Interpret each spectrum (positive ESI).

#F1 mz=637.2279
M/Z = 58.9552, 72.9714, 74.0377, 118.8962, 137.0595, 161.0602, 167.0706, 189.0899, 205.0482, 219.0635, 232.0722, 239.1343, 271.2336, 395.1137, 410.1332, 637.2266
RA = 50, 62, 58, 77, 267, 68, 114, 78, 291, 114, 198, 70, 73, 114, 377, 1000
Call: No confident match or formula. Eluted at 3.2 min.

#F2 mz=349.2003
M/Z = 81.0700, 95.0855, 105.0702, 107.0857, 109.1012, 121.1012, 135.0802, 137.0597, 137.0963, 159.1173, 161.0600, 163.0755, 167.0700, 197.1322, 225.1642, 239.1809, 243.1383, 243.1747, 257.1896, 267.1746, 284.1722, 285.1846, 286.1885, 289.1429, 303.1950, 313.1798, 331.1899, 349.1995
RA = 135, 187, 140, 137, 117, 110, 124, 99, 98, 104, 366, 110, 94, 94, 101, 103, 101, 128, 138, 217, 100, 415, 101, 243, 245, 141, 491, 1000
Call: The ion is C20H29O5+. Eluted at 3.2 min.
Annotated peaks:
81.0700 C6H9+
95.0855 C7H11+
105.0702 C8H9+
107.0857 C8H11+
109.1012 C8H13+
121.1012 C9H13+
135.0802 C9H11O+
137.0597 C8H9O2+
137.0963 C9H13O+
159.1173 C12H15+ (loss of C8H14O5)
161.0600 C10H9O2+ (loss of C10H20O3)
163.0755 C10H11O2+ (loss of C10H18O3)
167.0700 C9H11O3+ (loss of C11H18O2)
197.1322 C15H17+ (loss of C5H12O5)
225.1642 C17H21+ (loss of C3H8O5)
239.1809 C18H23+ (loss of C2H6O5)
243.1383 C16H19O2+ (loss of C4H10O3)
243.1747 C17H23O+ (loss of C3H6O4)
257.1896 C18H25O+ (loss of C2H4O4)
267.1746 C19H23O+ (loss of CH6O4)
285.1846 C19H25O2+ (loss of CH2O2 + H2O)
289.1429 C17H21O4+ (loss of C3H8O)
303.1950 C19H27O3+ (loss of CH2O2)
313.1798 C20H25O3+ (loss of 2 H2O)
331.1899 C20H27O4+ (loss of H2O)
349.1995 C20H29O5+ precursor

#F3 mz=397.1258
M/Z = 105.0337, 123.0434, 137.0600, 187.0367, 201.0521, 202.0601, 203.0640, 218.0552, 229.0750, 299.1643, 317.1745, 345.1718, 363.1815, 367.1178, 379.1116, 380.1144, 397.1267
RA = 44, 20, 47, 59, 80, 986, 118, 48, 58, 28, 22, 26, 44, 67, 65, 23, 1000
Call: Likely formula C20H22O7 ([M+Na]+, ion C20H22NaO7+). Eluted at 2.9 min.
Candidates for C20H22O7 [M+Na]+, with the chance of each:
COc1cc(C(=O)C(CO)Oc2ccc(C=CCO)cc2OC)ccc1O (in silico) 20%
other 80%
Annotated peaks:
105.0337 C7H5O+
137.0600 C8H9O2+
187.0367 C9H8NaO3+
201.0521 C10H10NaO3+ (loss of C10H12O4)
202.0601 C10H11NaO3+•
397.1267 C20H22NaO7+ precursor

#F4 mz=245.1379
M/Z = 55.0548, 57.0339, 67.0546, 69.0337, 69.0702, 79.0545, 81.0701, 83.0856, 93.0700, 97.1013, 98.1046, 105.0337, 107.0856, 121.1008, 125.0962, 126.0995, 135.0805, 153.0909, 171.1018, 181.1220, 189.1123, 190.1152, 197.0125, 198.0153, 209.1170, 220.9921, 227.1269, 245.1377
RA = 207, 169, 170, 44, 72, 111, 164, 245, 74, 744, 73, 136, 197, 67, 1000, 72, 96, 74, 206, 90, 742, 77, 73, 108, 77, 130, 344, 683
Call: The ion is C12H21O5+. Eluted at 2.5 min.
Annotated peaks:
55.0548 C4H7+ (loss of C8H14O5)
57.0339 C3H5O+ (loss of C9H16O4)
67.0546 C5H7+ (loss of C7H14O5)
69.0337 C4H5O+ (loss of C8H16O4)
69.0702 C5H9+ (loss of C7H12O5)
79.0545 C6H7+ (loss of C6H14O5)
81.0701 C6H9+ (loss of C6H12O5)
83.0856 C6H11+ (loss of C6H10O5)
93.0700 C7H9+ (loss of C5H12O5)
97.1013 C7H13+ (loss of C5H8O5)
105.0337 C7H5O+ (loss of C5H16O4)
107.0856 C8H11+ (loss of C4H10O5)
121.1008 C9H13+ (loss of C3H8O5)
125.0962 C8H13O+ (loss of C4H8O4)
135.0805 C9H11O+ (loss of C3H10O4)
153.0909 C9H13O2+ (loss of C3H8O3)
171.1018 C9H15O3+ (loss of C3H6O2)
181.1220 C11H17O2+ (loss of CH2O2 + H2O)
189.1123 C9H17O4+ (loss of C3H4O)
209.1170 C12H17O3+ (loss of 2 H2O)
227.1269 C12H19O4+ (loss of H2O)
245.1377 C12H21O5+ precursor

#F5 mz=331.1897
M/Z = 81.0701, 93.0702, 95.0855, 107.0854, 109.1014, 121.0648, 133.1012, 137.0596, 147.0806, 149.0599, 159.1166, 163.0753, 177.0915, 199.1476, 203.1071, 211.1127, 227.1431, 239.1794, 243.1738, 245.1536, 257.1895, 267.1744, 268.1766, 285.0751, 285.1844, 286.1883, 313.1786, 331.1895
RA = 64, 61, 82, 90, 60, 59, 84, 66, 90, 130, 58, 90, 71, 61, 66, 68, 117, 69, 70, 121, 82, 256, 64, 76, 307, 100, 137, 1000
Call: The ion is C20H27O4+. Eluted at 3.2 min.
Annotated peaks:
81.0701 C6H9+
93.0702 C7H9+
95.0855 C7H11+
107.0854 C8H11+
109.1014 C8H13+
121.0648 C8H9O+
133.1012 C10H13+ (loss of C10H14O4)
137.0596 C8H9O2+ (loss of C12H18O2)
147.0806 C10H11O+ (loss of C10H16O3)
149.0599 C9H9O2+ (loss of C11H18O2)
159.1166 C12H15+ (loss of C8H12O4)
163.0753 C10H11O2+ (loss of C10H16O2)
177.0915 C11H13O2+ (loss of C9H14O2)
199.1476 C15H19+ (loss of C5H8O4)
203.1071 C13H15O2+ (loss of C7H12O2)
211.1127 C15H15O+ (loss of C5H12O3)
227.1431 C16H19O+ (loss of C4H8O3)
239.1794 C18H23+ (loss of C2H4O4)
243.1738 C17H23O+ (loss of C3H4O3)
245.1536 C16H21O2+ (loss of C4H6O2)
257.1895 C18H25O+ (loss of C2H2O3)
267.1744 C19H23O+ (loss of CH2O2 + H2O)
285.1844 C19H25O2+ (loss of CH2O2)
313.1786 C20H25O3+ (loss of H2O)
331.1895 C20H27O4+ precursor

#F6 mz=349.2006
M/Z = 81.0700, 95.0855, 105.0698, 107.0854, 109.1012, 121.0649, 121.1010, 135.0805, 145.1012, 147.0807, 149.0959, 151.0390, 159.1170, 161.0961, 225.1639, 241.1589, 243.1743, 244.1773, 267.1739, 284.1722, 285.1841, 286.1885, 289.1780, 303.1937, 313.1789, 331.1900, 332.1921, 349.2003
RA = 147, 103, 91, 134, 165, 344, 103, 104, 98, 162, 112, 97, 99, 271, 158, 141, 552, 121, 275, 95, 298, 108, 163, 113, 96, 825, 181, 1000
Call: The ion is C20H29O5+. Eluted at 2.9 min.
Annotated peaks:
81.0700 C6H9+
95.0855 C7H11+
105.0698 C8H9+
107.0854 C8H11+
109.1012 C8H13+
121.0649 C8H9O+
121.1010 C9H13+
135.0805 C9H11O+
145.1012 C11H13+
147.0807 C10H11O+
149.0959 C10H13O+
151.0390 C8H7O3+ (loss of C12H22O2)
159.1170 C12H15+ (loss of C8H14O5)
161.0961 C11H13O+ (loss of C9H16O4)
225.1639 C17H21+ (loss of C3H8O5)
241.1589 C17H21O+ (loss of C3H8O4)
243.1743 C17H23O+ (loss of C3H6O4)
267.1739 C19H23O+ (loss of CH6O4)
285.1841 C19H25O2+ (loss of CH2O2 + H2O)
313.1789 C20H25O3+ (loss of 2 H2O)
331.1900 C20H27O4+ (loss of H2O)
349.2003 C20H29O5+ precursor

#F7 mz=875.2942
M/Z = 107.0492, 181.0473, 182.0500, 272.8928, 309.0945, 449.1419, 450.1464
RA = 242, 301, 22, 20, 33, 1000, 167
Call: Unknown. Eluted at 2.3 min.

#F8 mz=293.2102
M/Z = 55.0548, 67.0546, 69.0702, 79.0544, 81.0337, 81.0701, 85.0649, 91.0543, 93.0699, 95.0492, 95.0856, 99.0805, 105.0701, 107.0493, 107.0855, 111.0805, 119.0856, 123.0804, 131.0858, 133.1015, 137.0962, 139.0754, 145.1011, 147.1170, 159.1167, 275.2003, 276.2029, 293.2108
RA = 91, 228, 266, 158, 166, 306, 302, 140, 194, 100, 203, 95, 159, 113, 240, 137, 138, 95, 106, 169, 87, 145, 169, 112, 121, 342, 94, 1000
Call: The ion is C18H29O3+. Class: Fatty Acyls. Eluted at 2.8 min.
Annotated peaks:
55.0548 C4H7+
67.0546 C5H7+
69.0702 C5H9+
79.0544 C6H7+
81.0337 C5H5O+
81.0701 C6H9+
85.0649 C5H9O+
91.0543 C7H7+
93.0699 C7H9+
95.0492 C6H7O+ (loss of C12H22O2)
95.0856 C7H11+ (loss of C11H18O3)
99.0805 C6H11O+ (loss of C12H18O2)
105.0701 C8H9+ (loss of C10H20O3)
107.0493 C7H7O+ (loss of C11H22O2)
107.0855 C8H11+ (loss of C10H18O3)
111.0805 C7H11O+ (loss of C11H18O2)
119.0856 C9H11+ (loss of C9H18O3)
123.0804 C8H11O+ (loss of C10H18O2)
131.0858 C10H11+ (loss of C8H18O3)
133.1015 C10H13+ (loss of C8H16O3)
137.0962 C9H13O+ (loss of C9H16O2)
139.0754 C8H11O2+ (loss of C10H18O)
145.1011 C11H13+ (loss of C7H16O3)
147.1170 C11H15+ (loss of C7H14O3)
159.1167 C12H15+ (loss of C6H14O3)
275.2003 C18H27O2+ (loss of H2O)
293.2108 C18H29O3+ precursor

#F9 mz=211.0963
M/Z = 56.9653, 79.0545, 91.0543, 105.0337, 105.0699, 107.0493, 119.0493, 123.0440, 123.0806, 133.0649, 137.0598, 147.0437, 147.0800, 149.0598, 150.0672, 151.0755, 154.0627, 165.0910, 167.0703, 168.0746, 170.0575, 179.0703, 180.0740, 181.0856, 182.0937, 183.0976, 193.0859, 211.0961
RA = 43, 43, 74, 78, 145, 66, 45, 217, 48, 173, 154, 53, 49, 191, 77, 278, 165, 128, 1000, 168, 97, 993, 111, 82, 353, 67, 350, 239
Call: The ion is C11H15O4+. Eluted at 2.2 min.
Annotated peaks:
79.0545 C6H7+ (loss of C5H8O4)
91.0543 C7H7+ (loss of C4H8O4)
105.0337 C7H5O+ (loss of C4H10O3)
105.0699 C8H9+ (loss of C3H6O4)
107.0493 C7H7O+ (loss of C4H8O3)
119.0493 C8H7O+ (loss of C3H8O3)
123.0440 C7H7O2+ (loss of C4H8O2)
123.0806 C8H11O+ (loss of C3H4O3)
133.0649 C9H9O+ (loss of C2H6O3)
137.0598 C8H9O2+ (loss of C3H6O2)
147.0437 C9H7O2+ (loss of C2H8O2)
147.0800 C10H11O+ (loss of CH2O2 + H2O)
149.0598 C9H9O2+ (loss of C2H6O2)
151.0755 C9H11O2+ (loss of C2H4O2)
154.0627 C8H10O3+•
165.0910 C10H13O2+ (loss of CH2O2)
167.0703 C9H11O3+ (loss of C2H4O)
179.0703 C10H11O3+ (loss of CH4O)
181.0856 C10H13O3+ (loss of CH2O)
182.0937 C10H14O3+•
193.0859 C11H13O3+ (loss of H2O)
211.0961 C11H15O4+ precursor

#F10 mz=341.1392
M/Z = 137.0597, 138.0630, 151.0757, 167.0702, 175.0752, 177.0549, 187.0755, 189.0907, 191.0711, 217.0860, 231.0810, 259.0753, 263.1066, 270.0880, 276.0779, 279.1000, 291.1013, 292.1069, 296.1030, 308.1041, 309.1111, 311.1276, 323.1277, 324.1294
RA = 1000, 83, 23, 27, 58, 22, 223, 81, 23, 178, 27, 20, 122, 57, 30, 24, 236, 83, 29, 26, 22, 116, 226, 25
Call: The ion is C20H21O5+. Eluted at 2.4 min.
Annotated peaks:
137.0597 C8H9O2+
175.0752 C11H11O2+ (loss of C9H10O3)
187.0755 C12H11O2+ (loss of C8H10O3)
189.0907 C12H13O2+ (loss of C8H8O3)
217.0860 C13H13O3+ (loss of C7H8O2)
263.1066 C18H15O2+ (loss of C2H6O3)
291.1013 C19H15O3+ (loss of CH6O2)
311.1276 C19H19O4+ (loss of CH2O)
323.1277 C20H19O4+ (loss of H2O)

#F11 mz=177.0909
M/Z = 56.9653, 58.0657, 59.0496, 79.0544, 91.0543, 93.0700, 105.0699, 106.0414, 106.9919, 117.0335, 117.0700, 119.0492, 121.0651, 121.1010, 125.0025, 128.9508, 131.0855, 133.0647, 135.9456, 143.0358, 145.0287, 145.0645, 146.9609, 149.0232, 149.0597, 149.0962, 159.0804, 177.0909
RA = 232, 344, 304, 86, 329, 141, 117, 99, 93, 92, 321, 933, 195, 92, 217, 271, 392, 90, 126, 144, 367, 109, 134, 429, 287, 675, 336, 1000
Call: The ion is C11H13O2+. Eluted at 2.9 min.
Annotated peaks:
59.0496 C3H7O+ (loss of C8H6O)
79.0544 C6H7+ (loss of C5H6O2)
91.0543 C7H7+ (loss of C4H6O2)
93.0700 C7H9+ (loss of C4H4O2)
105.0699 C8H9+ (loss of C3H4O2)
106.0414 C7H6O+•
117.0335 C8H5O+ (loss of C3H8O)
117.0700 C9H9+ (loss of C2H4O2)
119.0492 C8H7O+ (loss of C3H6O)
121.0651 C8H9O+ (loss of C3H4O)
121.1010 C9H13+ (loss of C2O2)
131.0855 C10H11+ (loss of CH2O2)
133.0647 C9H9O+ (loss of C2H4O)
145.0645 C10H9O+ (loss of CH4O)
149.0597 C9H9O2+ (loss of C2H4)
149.0962 C10H13O+ (loss of CO)
159.0804 C11H11O+ (loss of H2O)
177.0909 C11H13O2+ precursor

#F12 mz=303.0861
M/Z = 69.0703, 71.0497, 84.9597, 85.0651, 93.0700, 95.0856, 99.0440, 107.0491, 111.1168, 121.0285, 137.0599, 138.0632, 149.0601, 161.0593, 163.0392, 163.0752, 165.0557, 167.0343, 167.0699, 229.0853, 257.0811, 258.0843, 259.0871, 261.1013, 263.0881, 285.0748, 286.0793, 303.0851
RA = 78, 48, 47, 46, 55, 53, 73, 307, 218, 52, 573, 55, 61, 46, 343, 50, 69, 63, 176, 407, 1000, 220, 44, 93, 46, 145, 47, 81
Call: Likely formula C16H14O6 ([M+H]+, ion C16H15O6+). Eluted at 2.4 min.
Annotated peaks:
69.0703 C5H9+
71.0497 C4H7O+
85.0651 C5H9O+
93.0700 C7H9+
99.0440 C5H7O2+
107.0491 C7H7O+ (loss of C9H8O5)
121.0285 C7H5O2+ (loss of C9H10O4)
137.0599 C8H9O2+ (loss of C8H6O4)
149.0601 C9H9O2+ (loss of C7H6O4)
161.0593 C10H9O2+ (loss of C6H6O4)
163.0392 C9H7O3+ (loss of C7H8O3)
163.0752 C10H11O2+ (loss of C6H4O4)
167.0343 C8H7O4+ (loss of C8H8O2)
167.0699 C9H11O3+ (loss of C7H4O3)
229.0853 C14H13O3+ (loss of C2H2O3)
257.0811 C15H13O4+ (loss of CH2O2)
285.0748 C16H13O5+ (loss of H2O)
303.0851 C16H15O6+ precursor

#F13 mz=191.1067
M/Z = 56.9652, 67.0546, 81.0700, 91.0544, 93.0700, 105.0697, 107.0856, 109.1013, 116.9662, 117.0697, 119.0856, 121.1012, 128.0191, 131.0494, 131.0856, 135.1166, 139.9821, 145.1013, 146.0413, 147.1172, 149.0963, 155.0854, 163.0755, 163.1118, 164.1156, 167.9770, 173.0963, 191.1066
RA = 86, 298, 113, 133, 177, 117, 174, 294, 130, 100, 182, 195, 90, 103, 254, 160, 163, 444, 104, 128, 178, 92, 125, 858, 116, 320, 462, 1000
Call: The ion is C12H15O2+. Eluted at 3.0 min.
Annotated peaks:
67.0546 C5H7+ (loss of C7H8O2)
81.0700 C6H9+ (loss of C6H6O2)
91.0544 C7H7+ (loss of C5H8O2)
93.0700 C7H9+ (loss of C5H6O2)
105.0697 C8H9+ (loss of C4H6O2)
107.0856 C8H11+ (loss of C4H4O2)
109.1013 C8H13+ (loss of C4H2O2)
117.0697 C9H9+ (loss of C3H6O2)
119.0856 C9H11+ (loss of C3H4O2)
121.1012 C9H13+ (loss of C3H2O2)
131.0494 C9H7O+ (loss of C3H8O)
131.0856 C10H11+ (loss of C2H4O2)
135.1166 C10H15+ (loss of C2O2)
145.1013 C11H13+ (loss of CH2O2)
147.1172 C11H15+ (loss of CO2)
149.0963 C10H13O+ (loss of C2H2O)
155.0854 C12H11+ (loss of 2 H2O)
163.0755 C10H11O2+ (loss of C2H4)
163.1118 C11H15O+ (loss of CO)
173.0963 C12H13O+ (loss of H2O)
191.1066 C12H15O2+ precursor

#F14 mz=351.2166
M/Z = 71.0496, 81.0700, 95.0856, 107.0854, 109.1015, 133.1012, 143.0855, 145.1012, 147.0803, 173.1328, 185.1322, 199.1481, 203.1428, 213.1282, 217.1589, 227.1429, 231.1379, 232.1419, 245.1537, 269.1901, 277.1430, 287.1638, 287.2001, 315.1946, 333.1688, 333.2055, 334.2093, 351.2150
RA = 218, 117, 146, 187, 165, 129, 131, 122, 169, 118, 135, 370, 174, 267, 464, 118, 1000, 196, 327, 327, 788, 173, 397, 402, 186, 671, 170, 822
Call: The ion is C20H31O5+. Eluted at 3.2 min.
Annotated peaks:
71.0496 C4H7O+
81.0700 C6H9+
95.0856 C7H11+
107.0854 C8H11+
109.1015 C8H13+
133.1012 C10H13+
143.0855 C11H11+
145.1012 C11H13+
147.0803 C10H11O+
173.1328 C13H17+ (loss of C7H14O5)
185.1322 C14H17+ (loss of C6H14O5)
199.1481 C15H19+ (loss of C5H12O5)
203.1428 C14H19O+ (loss of C6H12O4)
217.1589 C15H21O+ (loss of C5H10O4)
231.1379 C15H19O2+ (loss of C5H12O3)
245.1537 C16H21O2+ (loss of C4H10O3)
269.1901 C19H25O+ (loss of CH6O4)
277.1430 C16H21O4+ (loss of C4H10O)
287.1638 C18H23O3+ (loss of C2H8O2)
287.2001 C19H27O2+ (loss of CH2O2 + H2O)
315.1946 C20H27O3+ (loss of 2 H2O)
333.2055 C20H29O4+ (loss of H2O)
351.2150 C20H31O5+ precursor

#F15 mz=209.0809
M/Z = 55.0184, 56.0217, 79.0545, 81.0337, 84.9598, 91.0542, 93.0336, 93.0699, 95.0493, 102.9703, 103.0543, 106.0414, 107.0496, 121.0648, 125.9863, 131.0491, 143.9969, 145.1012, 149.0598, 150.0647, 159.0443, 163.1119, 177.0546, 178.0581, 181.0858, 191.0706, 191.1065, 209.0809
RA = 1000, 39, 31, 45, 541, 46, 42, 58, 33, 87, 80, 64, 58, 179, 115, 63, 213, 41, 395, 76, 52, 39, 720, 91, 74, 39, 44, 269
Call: The ion is C11H13O4+. Eluted at 2.8 min.
Annotated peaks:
55.0184 C3H3O+ (loss of C8H10O3)
81.0337 C5H5O+ (loss of C6H8O3)
91.0542 C7H7+ (loss of C4H6O4)
93.0336 C6H5O+ (loss of C5H8O3)
93.0699 C7H9+ (loss of C4H4O4)
103.0543 C8H7+ (loss of C3H6O4)
107.0496 C7H7O+ (loss of C4H6O3)
121.0648 C8H9O+ (loss of C3H4O3)
131.0491 C9H7O+ (loss of C2H6O3)
149.0598 C9H9O2+ (loss of C2H4O2)
159.0443 C10H7O2+ (loss of CH6O2)
177.0546 C10H9O3+ (loss of CH4O)
181.0858 C10H13O3+ (loss of CO)
209.0809 C11H13O4+ precursor

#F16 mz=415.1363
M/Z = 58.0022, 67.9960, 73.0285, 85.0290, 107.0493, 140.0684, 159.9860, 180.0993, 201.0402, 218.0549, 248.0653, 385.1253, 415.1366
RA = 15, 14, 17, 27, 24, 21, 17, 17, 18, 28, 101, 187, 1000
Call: Likely formula C20H24O8 ([M+Na]+, ion C20H24NaO8+). Eluted at 2.4 min.
Annotated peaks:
73.0285 C3H5O2+
85.0290 C4H5O2+
107.0493 C7H7O+
201.0402 C8H9O6+
218.0549 C10H11NaO4+•
248.0653 C11H13NaO5+•
385.1253 C19H22NaO7+ (loss of CH2O)
415.1366 C20H24NaO8+ precursor

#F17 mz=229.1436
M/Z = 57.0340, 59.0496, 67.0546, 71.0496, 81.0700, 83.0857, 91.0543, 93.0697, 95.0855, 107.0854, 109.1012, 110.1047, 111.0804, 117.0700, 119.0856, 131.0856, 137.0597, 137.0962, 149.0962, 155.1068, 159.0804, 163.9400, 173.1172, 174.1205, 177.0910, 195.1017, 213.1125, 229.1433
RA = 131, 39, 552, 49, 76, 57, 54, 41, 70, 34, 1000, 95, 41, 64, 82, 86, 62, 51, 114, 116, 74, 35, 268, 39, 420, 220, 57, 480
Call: Likely formula C12H20O4 ([M+H]+, ion C12H21O4+). Eluted at 2.6 min.
Annotated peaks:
57.0340 C3H5O+ (loss of C9H16O3)
67.0546 C5H7+ (loss of C7H14O4)
71.0496 C4H7O+ (loss of C8H14O3)
81.0700 C6H9+ (loss of C6H12O4)
83.0857 C6H11+ (loss of C6H10O4)
91.0543 C7H7+ (loss of C5H14O4)
93.0697 C7H9+ (loss of C5H12O4)
95.0855 C7H11+ (loss of C5H10O4)
109.1012 C8H13+ (loss of C4H8O4)
111.0804 C7H11O+ (loss of C5H10O3)
117.0700 C9H9+ (loss of C3H12O4)
119.0856 C9H11+ (loss of C3H10O4)
131.0856 C10H11+ (loss of C2H10O4)
137.0962 C9H13O+ (loss of C3H8O3)
149.0962 C10H13O+ (loss of C2H8O3)
155.1068 C9H15O2+ (loss of C3H6O2)
159.0804 C11H11O+ (loss of CH10O3)
173.1172 C9H17O3+ (loss of C3H4O)
177.0910 C11H13O2+ (loss of CH8O2)
195.1017 C11H15O3+ (loss of CH6O)
213.1125 C11H17O4+ (loss of CH4)
229.1433 C12H21O4+ precursor

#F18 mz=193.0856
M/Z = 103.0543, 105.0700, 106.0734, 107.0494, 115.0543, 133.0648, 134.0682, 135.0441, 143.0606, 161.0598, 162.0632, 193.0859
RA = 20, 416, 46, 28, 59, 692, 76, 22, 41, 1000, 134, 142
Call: The ion is C11H13O3+. Class: Phenols. Eluted at 2.2 min.
Annotated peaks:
105.0700 C8H9+ (loss of C3H4O3)
115.0543 C9H7+ (loss of C2H6O3)
133.0648 C9H9O+ (loss of C2H4O2)
161.0598 C10H9O2+ (loss of CH4O)
193.0859 C11H13O3+ precursor

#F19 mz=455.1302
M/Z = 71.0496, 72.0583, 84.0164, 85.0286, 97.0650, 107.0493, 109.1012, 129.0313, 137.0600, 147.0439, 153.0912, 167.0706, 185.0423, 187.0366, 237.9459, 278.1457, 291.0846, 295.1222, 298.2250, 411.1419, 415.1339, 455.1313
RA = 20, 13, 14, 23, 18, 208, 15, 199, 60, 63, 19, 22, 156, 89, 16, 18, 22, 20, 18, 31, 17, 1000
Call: Likely formula C22H24O9 ([M+Na]+, ion C22H24NaO9+). Eluted at 3.2 min.
Candidates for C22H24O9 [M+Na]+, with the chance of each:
Populoside b, O=C(C=Cc1ccc(O)cc1)OCc1ccccc1OC1OC(CO)C(O)C(O)C1O 38%
other 62%
Annotated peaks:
71.0496 C4H7O+
85.0286 C4H5O2+
97.0650 C6H9O+
107.0493 C7H7O+
109.1012 C8H13+
129.0313 C7H6NaO+
137.0600 C8H9O2+
147.0439 C9H7O2+
153.0912 C9H13O2+
167.0706 C9H11O3+
185.0423 C6H10NaO5+
187.0366 C9H8NaO3+
291.0846 C13H16NaO6+ (loss of C9H8O3)
411.1419 C21H24NaO7+ (loss of CO2)
455.1313 C22H24NaO9+ precursor

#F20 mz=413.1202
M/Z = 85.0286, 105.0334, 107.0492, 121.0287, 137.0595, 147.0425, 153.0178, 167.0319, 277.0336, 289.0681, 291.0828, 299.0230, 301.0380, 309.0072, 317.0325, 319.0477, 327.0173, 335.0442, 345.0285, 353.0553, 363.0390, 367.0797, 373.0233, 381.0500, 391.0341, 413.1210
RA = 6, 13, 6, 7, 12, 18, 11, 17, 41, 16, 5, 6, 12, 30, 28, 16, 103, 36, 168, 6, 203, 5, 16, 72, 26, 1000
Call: Unknown. Eluted at 2.8 min.

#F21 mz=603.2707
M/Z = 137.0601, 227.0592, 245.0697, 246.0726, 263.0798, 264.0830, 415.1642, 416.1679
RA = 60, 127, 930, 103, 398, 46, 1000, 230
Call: No annotation. Eluted at 2.7 min.

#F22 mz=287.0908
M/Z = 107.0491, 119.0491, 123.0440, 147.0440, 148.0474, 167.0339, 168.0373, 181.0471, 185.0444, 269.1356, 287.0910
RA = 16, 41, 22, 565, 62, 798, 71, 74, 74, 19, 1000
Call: C16H14O5, seen as [M+H]+. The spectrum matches Sakuranetin, COc1cc(O)c2c(c1)OC(c1ccc(O)cc1)CC2=O (MSI level 2). Compound class: Phenylpropanoids and polyketides > Flavonoids. Eluted at 2.8 min.
Annotated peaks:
119.0491 C8H7O+ (loss of C8H8O4)
123.0440 C7H7O2+ (loss of C9H8O3)
147.0440 C9H7O2+ (loss of C7H8O3)
167.0339 C8H7O4+ (loss of C8H8O)
287.0910 C16H15O5+ precursor

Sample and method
Acquired on: Q Exactive
Run type: medium control
Material: bedding
Study: ONR RatStudy
MassIVE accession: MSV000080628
